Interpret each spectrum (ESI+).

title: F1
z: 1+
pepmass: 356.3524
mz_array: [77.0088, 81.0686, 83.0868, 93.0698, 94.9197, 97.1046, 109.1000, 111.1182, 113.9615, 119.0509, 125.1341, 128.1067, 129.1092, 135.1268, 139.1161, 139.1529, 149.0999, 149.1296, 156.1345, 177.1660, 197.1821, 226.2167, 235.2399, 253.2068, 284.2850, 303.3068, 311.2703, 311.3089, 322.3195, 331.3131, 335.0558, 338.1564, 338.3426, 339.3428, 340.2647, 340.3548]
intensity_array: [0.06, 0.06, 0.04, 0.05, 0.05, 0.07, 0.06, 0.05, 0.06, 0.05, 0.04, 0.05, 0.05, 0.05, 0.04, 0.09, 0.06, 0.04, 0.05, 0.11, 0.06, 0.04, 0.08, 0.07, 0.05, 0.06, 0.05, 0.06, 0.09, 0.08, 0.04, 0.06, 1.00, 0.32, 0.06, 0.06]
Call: The ion is C22H46NO2+. RT 426 s.
Assigned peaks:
  93.0698 = C7H9+
  109.1000 = C8H13+
  128.1067 = C7H14NO+
  226.2167 = C14H28NO+ (loss of C8H18O)
  338.3426 = C22H44NO+ (loss of H2O)

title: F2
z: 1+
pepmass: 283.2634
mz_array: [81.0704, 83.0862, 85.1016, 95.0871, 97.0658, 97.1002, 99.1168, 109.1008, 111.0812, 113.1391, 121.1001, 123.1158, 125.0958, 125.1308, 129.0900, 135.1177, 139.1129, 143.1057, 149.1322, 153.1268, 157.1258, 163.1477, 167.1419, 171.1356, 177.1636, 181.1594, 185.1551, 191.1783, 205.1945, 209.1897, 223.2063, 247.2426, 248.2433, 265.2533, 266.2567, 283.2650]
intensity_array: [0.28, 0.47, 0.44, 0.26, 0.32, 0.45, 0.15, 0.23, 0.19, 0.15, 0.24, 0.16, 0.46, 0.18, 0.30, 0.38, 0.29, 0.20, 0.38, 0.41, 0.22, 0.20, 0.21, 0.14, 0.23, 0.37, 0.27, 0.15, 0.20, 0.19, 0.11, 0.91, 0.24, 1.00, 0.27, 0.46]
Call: The ion is C18H35O2+. RT 386 s.
Assigned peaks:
  81.0704 = C6H9+
  83.0862 = C6H11+
  85.1016 = C6H13+ (loss of C12H22O2)
  97.1002 = C7H13+ (loss of C11H22O2)
  99.1168 = C7H15+ (loss of C11H20O2)
  109.1008 = C8H13+ (loss of C10H22O2)
  111.0812 = C7H11O+ (loss of C11H24O)
  121.1001 = C9H13+ (loss of C9H22O2)
  123.1158 = C9H15+ (loss of C9H20O2)
  125.0958 = C8H13O+ (loss of C10H22O)
  129.0900 = C7H13O2+ (loss of C11H22)
  143.1057 = C8H15O2+ (loss of C10H20)
  149.1322 = C11H17+ (loss of C7H18O2)
  153.1268 = C10H17O+ (loss of C8H18O)
  167.1419 = C11H19O+ (loss of C7H16O)
  181.1594 = C12H21O+ (loss of C6H14O)
  205.1945 = C15H25+ (loss of C3H10O2)
  209.1897 = C14H25O+ (loss of C4H10O)
  223.2063 = C15H27O+ (loss of C3H8O)
  247.2426 = C18H31+ (loss of 2 H2O)
  265.2533 = C18H33O+ (loss of H2O)
  283.2650 = C18H35O2+ precursor

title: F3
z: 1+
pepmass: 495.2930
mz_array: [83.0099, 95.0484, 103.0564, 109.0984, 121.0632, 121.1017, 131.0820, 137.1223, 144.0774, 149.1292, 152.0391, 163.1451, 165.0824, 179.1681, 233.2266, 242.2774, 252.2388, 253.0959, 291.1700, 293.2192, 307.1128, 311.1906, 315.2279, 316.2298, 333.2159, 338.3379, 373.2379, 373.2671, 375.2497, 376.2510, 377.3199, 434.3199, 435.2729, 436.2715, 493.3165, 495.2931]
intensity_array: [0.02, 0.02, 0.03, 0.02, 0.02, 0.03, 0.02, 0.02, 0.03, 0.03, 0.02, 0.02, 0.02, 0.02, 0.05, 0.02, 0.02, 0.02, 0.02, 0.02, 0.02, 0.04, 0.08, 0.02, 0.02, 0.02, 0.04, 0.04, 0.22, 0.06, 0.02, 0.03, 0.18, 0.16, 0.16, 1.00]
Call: Ion C25H44NaO8+, likely [M+Na]+ of C25H44O8; structure open. RT 400 s.
Assigned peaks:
  83.0099 = C2H4NaO2+
  95.0484 = C6H7O+
  121.1017 = C9H13+
  233.2266 = C17H29+
  307.1128 = C14H20NaO6+ (loss of C11H24O2)
  315.2279 = C19H32NaO2+ (loss of C6H12O6)
  373.2379 = C23H33O4+ (loss of C2H11NaO4)
  375.2497 = C21H36NaO4+ (loss of C4H8O4)
  495.2931 = C25H44NaO8+ precursor

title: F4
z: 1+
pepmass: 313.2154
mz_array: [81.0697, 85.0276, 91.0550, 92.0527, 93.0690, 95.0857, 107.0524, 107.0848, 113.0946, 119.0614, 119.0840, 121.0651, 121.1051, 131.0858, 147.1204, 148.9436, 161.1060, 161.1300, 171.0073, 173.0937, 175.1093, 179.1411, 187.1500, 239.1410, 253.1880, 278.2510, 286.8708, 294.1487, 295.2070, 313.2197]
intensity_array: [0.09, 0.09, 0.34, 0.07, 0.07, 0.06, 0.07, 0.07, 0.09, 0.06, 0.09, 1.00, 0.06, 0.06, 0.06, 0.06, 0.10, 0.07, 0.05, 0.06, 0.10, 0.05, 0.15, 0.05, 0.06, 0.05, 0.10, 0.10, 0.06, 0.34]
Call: Ion C21H29O2+, likely [M+H]+ of C21H28O2; structure open. RT 311 s.
Assigned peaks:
  81.0697 = C6H9+
  85.0276 = C4H5O2+
  91.0550 = C7H7+
  93.0690 = C7H9+
  95.0857 = C7H11+
  107.0848 = C8H11+
  121.0651 = C8H9O+ (loss of C13H20O)
  131.0858 = C10H11+ (loss of C11H18O2)
Possible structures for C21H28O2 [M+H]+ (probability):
  Delta(1)-progesterone, CC(=O)C1CCC2C3CCC4=CC(=O)C=CC4(C)C3CCC12C: 32%
  CC12C=CC(=O)C=C1CCC1C2CCC2(C)C(CCO)=CCC12: 8%
  CCC12CCC3C(CCC4=CC(=O)C=CC43C)C1C=CCC2O: 6%
  15beta-hydroxypregna-1,4,20-trien-3-one, C=CC1CC(O)C2C3CCC4=CC(=O)C=CC4(C)C3CCC12C: 5%
  18-hydroxypregna-1,4,20-trien-3-one, C=CC1CCC2C3CCC4=CC(=O)C=CC4(C)C3CCC12CO: 5%
  other: 44%

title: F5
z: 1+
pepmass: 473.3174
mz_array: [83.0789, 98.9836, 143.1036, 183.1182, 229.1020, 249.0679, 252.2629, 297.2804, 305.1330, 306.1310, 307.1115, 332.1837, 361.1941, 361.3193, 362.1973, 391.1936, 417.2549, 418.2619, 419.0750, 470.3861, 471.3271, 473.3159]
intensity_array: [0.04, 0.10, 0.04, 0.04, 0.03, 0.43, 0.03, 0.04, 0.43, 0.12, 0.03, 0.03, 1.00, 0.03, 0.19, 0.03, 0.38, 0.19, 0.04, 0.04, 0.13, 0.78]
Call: Ion C29H46O3P+, likely [M+H]+ of C29H45O3P; structure open. RT 502 s.
Assigned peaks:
  361.1941 = C21H30O3P+ (loss of C8H16)
  417.2549 = C25H38O3P+ (loss of C4H8)
  418.2619 = C25H39O3P+•
  473.3159 = C29H46O3P+ precursor
Possible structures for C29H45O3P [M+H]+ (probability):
  CC(C)(C)c1ccc(OP(C)(=O)Oc2ccc(C(C)(C)C)cc2C(C)(C)C)c(C(C)(C)C)c1: 25%
  bis(2,4-ditert-butylphenyl) methyl phosphite, COP(Oc1ccc(C(C)(C)C)cc1C(C)(C)C)Oc1ccc(C(C)(C)C)cc1C(C)(C)C: 14%
  Cc1cc(C(C)(C)C)c(OP(O)Oc2ccc(C(C)(C)C)cc2C(C)(C)C)c(C(C)(C)C)c1: 11%
  other: 50%

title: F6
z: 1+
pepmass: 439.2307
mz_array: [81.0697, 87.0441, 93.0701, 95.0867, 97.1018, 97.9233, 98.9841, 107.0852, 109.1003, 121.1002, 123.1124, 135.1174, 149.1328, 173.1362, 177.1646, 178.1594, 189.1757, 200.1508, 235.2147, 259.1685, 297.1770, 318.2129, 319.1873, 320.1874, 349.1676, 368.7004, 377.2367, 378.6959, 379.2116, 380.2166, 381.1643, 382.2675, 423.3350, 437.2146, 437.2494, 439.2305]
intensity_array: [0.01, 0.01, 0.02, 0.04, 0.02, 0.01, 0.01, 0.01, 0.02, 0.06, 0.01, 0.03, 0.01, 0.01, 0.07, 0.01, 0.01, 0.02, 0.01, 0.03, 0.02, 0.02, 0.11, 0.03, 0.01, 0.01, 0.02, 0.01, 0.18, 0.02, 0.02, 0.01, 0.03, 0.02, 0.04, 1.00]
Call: Ion C21H36NaO8+, likely [M+Na]+ of C21H36O8; structure open. Class: Carboxylic acids and derivatives. RT 343 s.
Assigned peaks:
  81.0697 = C6H9+
  87.0441 = C4H7O2+
  93.0701 = C7H9+
  97.1018 = C7H13+
  107.0852 = C8H11+
  109.1003 = C8H13+
  121.1002 = C9H13+
  135.1174 = C10H15+
  149.1328 = C11H17+
  319.1873 = C17H28NaO4+ (loss of C4H8O4)
  379.2116 = C21H31O6+ (loss of H5NaO2)
  439.2305 = C21H36NaO8+ precursor

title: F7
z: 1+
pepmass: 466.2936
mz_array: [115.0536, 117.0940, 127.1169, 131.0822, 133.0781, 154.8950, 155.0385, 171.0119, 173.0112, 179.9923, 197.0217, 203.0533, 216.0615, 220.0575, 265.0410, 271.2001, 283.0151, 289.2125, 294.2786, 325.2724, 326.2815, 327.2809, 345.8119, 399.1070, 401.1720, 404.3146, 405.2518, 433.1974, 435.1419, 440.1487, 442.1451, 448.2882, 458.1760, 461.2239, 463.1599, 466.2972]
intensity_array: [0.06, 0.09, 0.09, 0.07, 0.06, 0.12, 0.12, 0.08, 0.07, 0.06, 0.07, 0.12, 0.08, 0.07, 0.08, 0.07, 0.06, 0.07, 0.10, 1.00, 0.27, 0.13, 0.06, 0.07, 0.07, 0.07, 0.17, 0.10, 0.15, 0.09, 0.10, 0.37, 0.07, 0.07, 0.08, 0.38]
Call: Level 3: LPE 17:1 | C22H44NO7P | [M+H]+. RT 343 s.
Assigned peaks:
  115.0536 = C9H7+
  216.0615 = C5H15NO6P+
  220.0575 = C4H15NO7P+
  294.2786 = C19H36NO+ (loss of C3H9O6P)
  325.2724 = C20H37O3+ (loss of C2H8NO4P)
  466.2972 = C22H45NO7P+ precursor

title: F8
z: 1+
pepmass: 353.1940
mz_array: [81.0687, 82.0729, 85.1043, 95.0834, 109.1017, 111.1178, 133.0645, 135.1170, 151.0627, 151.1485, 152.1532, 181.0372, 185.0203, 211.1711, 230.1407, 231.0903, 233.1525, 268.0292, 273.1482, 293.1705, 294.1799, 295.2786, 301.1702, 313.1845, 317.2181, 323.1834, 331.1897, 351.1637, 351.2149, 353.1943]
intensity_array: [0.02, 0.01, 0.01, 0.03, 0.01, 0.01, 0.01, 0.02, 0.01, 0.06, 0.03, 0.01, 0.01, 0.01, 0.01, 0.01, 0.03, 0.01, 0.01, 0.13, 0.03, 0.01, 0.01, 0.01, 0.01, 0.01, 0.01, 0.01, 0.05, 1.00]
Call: Ion C17H30NaO6+, likely [M+Na]+ of C17H30O6; structure open. RT 334 s.
Assigned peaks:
  109.1017 = C8H13+
  133.0645 = C9H9O+
  135.1170 = C10H15+
  151.1485 = C11H19+
  233.1525 = C15H21O2+ (loss of C2H9NaO4)
  293.1705 = C15H26NaO4+ (loss of C2H4O2)
  323.1834 = C16H28NaO5+ (loss of CH2O)
  353.1943 = C17H30NaO6+ precursor
Possible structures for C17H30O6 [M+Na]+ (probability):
  (3,7-diacetyloxy-2,8-dimethylnonan-5-yl) acetate, CC(=O)OC(CC(OC(C)=O)C(C)C)CC(OC(C)=O)C(C)C: 11%
  2,2-bis(acetyloxymethyl)nonyl acetate, CCCCCCCC(COC(C)=O)(COC(C)=O)COC(C)=O: 11%
  other: 78%

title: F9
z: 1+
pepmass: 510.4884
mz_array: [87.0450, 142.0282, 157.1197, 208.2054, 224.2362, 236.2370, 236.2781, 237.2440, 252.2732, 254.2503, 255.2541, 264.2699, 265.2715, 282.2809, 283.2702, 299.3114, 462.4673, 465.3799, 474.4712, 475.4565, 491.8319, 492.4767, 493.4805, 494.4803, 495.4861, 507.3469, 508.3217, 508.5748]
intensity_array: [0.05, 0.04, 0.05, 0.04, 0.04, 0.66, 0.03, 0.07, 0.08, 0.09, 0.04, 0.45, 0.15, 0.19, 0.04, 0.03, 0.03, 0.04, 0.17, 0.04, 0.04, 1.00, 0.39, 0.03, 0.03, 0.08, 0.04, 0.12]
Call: Fragments are those of a ceramide. Mass fits Cer 32:1;O2, C32H63NO3, as [M+H]+. RT 559 s.
Assigned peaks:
  224.2362 = C15H30N+
  236.2370 = C16H30N+
  492.4767 = C32H62NO2+ (loss of H2O)

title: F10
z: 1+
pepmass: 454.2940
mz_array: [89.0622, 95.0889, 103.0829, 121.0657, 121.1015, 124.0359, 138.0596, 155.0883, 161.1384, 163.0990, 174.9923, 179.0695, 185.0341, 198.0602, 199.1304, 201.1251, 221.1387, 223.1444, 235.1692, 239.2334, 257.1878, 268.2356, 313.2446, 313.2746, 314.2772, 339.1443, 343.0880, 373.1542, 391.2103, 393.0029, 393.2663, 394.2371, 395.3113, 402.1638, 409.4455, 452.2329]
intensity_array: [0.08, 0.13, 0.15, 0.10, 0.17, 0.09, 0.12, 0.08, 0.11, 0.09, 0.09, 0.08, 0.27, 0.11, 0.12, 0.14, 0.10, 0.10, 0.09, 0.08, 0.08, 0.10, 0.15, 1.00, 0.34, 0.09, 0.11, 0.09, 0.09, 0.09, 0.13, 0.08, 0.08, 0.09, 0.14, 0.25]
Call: [M+H]+ of LPE 16:0, C21H44NO7P (rule-based lipid annotation). RT 344 s.
Assigned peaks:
  121.1015 = C9H13+
  179.0695 = C10H11O3+
  223.1444 = C10H24O3P+
  235.1692 = C15H23O2+
  313.2746 = C19H37O3+ (loss of C2H8NO4P)

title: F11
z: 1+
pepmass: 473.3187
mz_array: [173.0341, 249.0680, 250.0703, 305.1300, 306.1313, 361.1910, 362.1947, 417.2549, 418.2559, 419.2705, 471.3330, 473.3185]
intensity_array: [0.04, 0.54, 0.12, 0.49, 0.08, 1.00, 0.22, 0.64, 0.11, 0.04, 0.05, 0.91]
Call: Ion C29H46O3P+, likely [M+H]+ of C29H45O3P; structure open. RT 501 s.
Assigned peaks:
  305.1300 = C17H22O3P+ (loss of C12H24)
  361.1910 = C21H30O3P+ (loss of C8H16)
  417.2549 = C25H38O3P+ (loss of C4H8)
  419.2705 = C25H40O3P+ (loss of C4H6)
  473.3185 = C29H46O3P+ precursor
Possible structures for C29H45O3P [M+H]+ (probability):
  CC(C)(C)c1ccc(OP(C)(=O)Oc2ccc(C(C)(C)C)cc2C(C)(C)C)c(C(C)(C)C)c1: 25%
  bis(2,4-ditert-butylphenyl) methyl phosphite, COP(Oc1ccc(C(C)(C)C)cc1C(C)(C)C)Oc1ccc(C(C)(C)C)cc1C(C)(C)C: 14%
  Cc1cc(C(C)(C)C)c(OP(O)Oc2ccc(C(C)(C)C)cc2C(C)(C)C)c(C(C)(C)C)c1: 11%
  other: 50%

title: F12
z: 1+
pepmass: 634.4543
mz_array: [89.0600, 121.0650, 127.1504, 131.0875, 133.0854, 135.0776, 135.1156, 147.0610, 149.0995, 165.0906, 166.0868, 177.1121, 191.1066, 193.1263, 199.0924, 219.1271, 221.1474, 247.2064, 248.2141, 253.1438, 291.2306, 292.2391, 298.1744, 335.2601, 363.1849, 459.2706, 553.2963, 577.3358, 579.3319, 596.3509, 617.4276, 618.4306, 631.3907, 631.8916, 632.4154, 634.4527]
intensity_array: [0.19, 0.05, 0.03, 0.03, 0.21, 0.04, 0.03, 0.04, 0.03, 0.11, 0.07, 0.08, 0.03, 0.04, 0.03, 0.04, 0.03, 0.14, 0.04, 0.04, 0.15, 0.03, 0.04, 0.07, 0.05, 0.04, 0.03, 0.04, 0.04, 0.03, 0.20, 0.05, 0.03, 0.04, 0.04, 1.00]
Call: The ion is C33H64NO10+. RT 382 s.
Assigned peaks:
  89.0600 = C4H9O2+
  121.0650 = C8H9O+
  133.0854 = C6H13O3+
  135.1156 = C10H15+
  165.0906 = C10H13O2+
  166.0868 = C9H12NO2+
  177.1121 = C8H17O4+
  191.1066 = C12H15O2+
  247.2064 = C17H27O+
  248.2141 = C17H28O+•
  253.1438 = C14H21O4+
  291.2306 = C19H31O2+
  292.2391 = C19H32O2+•
  335.2601 = C24H33N+•
  617.4276 = C33H61O10+ (loss of NH3)
  634.4527 = C33H64NO10+ precursor

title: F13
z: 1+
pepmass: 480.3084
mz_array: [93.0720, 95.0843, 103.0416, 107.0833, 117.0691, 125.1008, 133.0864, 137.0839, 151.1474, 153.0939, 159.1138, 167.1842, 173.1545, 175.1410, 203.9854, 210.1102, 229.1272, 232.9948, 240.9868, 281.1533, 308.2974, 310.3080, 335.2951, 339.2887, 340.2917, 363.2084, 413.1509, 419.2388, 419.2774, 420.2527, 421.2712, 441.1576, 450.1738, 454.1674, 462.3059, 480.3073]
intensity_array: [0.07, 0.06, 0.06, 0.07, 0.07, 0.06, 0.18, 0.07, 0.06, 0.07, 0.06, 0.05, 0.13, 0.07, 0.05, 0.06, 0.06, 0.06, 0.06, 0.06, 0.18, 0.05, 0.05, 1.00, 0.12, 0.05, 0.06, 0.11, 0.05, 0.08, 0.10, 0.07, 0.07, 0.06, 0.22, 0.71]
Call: LPE 18:1, C23H46NO7P, [M+H]+; lysophosphatidylethanolamine by its class-specific fragments. RT 357 s.
Assigned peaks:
  117.0691 = C9H9+
  133.0864 = C6H13O3+
  151.1474 = C11H19+
  310.3080 = C20H40NO+ (loss of C3H7O6P)
  335.2951 = C22H39O2+ (loss of CH8NO5P)
  339.2887 = C21H39O3+ (loss of C2H8NO4P)
  363.2084 = C21H32O3P+ (loss of C2H15NO4)
  420.2527 = C20H39NO6P+ (loss of C3H8O)
  421.2712 = C21H42O6P+ (loss of C2H5NO)
  480.3073 = C23H47NO7P+ precursor

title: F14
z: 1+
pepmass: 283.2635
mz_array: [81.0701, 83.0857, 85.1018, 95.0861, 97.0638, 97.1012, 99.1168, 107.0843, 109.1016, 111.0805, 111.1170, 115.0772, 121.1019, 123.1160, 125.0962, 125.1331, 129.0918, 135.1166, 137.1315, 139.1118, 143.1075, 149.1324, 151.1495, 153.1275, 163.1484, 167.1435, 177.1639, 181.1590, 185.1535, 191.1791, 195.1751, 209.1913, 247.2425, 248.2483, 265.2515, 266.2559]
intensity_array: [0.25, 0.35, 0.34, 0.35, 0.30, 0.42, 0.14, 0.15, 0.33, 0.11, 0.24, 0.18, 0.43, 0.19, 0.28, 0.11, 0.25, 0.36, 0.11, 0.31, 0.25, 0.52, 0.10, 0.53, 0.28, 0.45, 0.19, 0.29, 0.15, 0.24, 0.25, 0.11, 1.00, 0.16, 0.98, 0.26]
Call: The ion is C18H35O2+. RT 387 s.
Assigned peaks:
  81.0701 = C6H9+
  83.0857 = C6H11+
  85.1018 = C6H13+ (loss of C12H22O2)
  95.0861 = C7H11+ (loss of C11H24O2)
  97.0638 = C6H9O+ (loss of C12H26O)
  97.1012 = C7H13+ (loss of C11H22O2)
  99.1168 = C7H15+ (loss of C11H20O2)
  107.0843 = C8H11+ (loss of C10H24O2)
  109.1016 = C8H13+ (loss of C10H22O2)
  111.0805 = C7H11O+ (loss of C11H24O)
  111.1170 = C8H15+ (loss of C10H20O2)
  121.1019 = C9H13+ (loss of C9H22O2)
  123.1160 = C9H15+ (loss of C9H20O2)
  125.0962 = C8H13O+ (loss of C10H22O)
  125.1331 = C9H17+ (loss of C9H18O2)
  135.1166 = C10H15+ (loss of C8H20O2)
  137.1315 = C10H17+ (loss of C8H18O2)
  139.1118 = C9H15O+ (loss of C9H20O)
  149.1324 = C11H17+ (loss of C7H18O2)
  153.1275 = C10H17O+ (loss of C8H18O)
  167.1435 = C11H19O+ (loss of C7H16O)
  181.1590 = C12H21O+ (loss of C6H14O)
  185.1535 = C11H21O2+ (loss of C7H14)
  195.1751 = C13H23O+ (loss of C5H12O)
  247.2425 = C18H31+ (loss of 2 H2O)
  265.2515 = C18H33O+ (loss of H2O)

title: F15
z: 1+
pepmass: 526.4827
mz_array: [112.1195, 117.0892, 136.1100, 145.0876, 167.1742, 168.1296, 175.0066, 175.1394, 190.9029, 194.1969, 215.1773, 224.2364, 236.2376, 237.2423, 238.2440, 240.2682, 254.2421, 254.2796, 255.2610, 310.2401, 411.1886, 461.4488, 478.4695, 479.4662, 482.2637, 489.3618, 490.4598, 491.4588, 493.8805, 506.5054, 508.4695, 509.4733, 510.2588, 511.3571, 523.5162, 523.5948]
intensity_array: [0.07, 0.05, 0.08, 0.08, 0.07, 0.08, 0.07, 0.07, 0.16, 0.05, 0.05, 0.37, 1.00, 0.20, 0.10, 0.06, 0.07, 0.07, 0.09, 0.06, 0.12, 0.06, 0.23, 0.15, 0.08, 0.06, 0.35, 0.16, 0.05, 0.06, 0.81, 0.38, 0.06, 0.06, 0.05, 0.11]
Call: The ion is C32H64NO4+. RT 538 s.
Assigned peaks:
  224.2364 = C15H30N+
  236.2376 = C16H30N+
  240.2682 = C16H34N+
  490.4598 = C32H60NO2+ (loss of 2 H2O)
  508.4695 = C32H62NO3+ (loss of H2O)

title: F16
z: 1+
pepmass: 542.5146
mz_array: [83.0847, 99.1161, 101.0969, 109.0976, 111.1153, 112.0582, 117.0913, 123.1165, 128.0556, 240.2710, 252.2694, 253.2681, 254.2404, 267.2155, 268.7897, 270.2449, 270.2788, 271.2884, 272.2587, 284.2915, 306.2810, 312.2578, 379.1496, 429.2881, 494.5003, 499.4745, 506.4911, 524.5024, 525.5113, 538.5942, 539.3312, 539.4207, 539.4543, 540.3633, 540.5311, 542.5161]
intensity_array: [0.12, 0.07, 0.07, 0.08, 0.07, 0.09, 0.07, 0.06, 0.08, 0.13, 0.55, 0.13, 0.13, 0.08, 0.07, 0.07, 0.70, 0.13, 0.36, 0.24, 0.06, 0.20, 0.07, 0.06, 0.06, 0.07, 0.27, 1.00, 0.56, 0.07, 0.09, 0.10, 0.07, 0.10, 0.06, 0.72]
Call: Ion C33H68NO4+, likely [M+H]+ of C33H67NO4; structure open. RT 562 s.
Assigned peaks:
  83.0847 = C6H11+
  99.1161 = C7H15+
  101.0969 = C6H13O+
  117.0913 = C6H13O2+
  123.1165 = C9H15+
  252.2694 = C17H34N+
  270.2788 = C17H36NO+
  272.2587 = C16H34NO2+
  506.4911 = C33H64NO2+ (loss of 2 H2O)
  524.5024 = C33H66NO3+ (loss of H2O)
  542.5161 = C33H68NO4+ precursor

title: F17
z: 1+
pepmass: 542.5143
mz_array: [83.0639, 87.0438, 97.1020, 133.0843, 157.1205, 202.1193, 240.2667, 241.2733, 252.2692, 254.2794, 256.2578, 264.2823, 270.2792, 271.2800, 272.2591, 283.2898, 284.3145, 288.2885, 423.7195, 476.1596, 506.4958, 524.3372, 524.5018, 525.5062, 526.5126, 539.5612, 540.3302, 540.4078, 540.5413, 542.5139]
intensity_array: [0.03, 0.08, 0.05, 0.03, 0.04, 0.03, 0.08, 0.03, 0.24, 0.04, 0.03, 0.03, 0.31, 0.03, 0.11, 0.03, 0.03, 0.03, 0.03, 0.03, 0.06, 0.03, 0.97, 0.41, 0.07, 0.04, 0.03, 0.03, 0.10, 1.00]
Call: Ion C33H68NO4+, likely [M+H]+ of C33H67NO4; structure open. RT 564 s.
Assigned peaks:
  87.0438 = C4H7O2+
  240.2667 = C16H34N+
  252.2692 = C17H34N+
  270.2792 = C17H36NO+
  272.2591 = C16H34NO2+
  524.5018 = C33H66NO3+ (loss of H2O)
  542.5139 = C33H68NO4+ precursor

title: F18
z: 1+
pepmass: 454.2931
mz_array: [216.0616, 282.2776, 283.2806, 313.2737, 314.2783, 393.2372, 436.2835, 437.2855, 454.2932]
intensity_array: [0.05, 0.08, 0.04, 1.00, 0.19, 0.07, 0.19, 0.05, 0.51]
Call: [M+H]+ of LPE 16:0, C21H44NO7P (rule-based lipid annotation). RT 349 s.
Assigned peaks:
  216.0616 = C5H15NO6P+
  282.2776 = C18H36NO+ (loss of C3H9O6P)
  313.2737 = C19H37O3+ (loss of C2H8NO4P)
  393.2372 = C19H38O6P+ (loss of C2H7NO)
  436.2835 = C21H43NO6P+ (loss of H2O)
  454.2932 = C21H45NO7P+ precursor

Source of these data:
Organism: Homo sapiens
MS platform: maXis impact HD
Sample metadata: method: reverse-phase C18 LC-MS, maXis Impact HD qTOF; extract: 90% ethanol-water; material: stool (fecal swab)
Title: American Gut Phase 1 - Metabolomics
MassIVE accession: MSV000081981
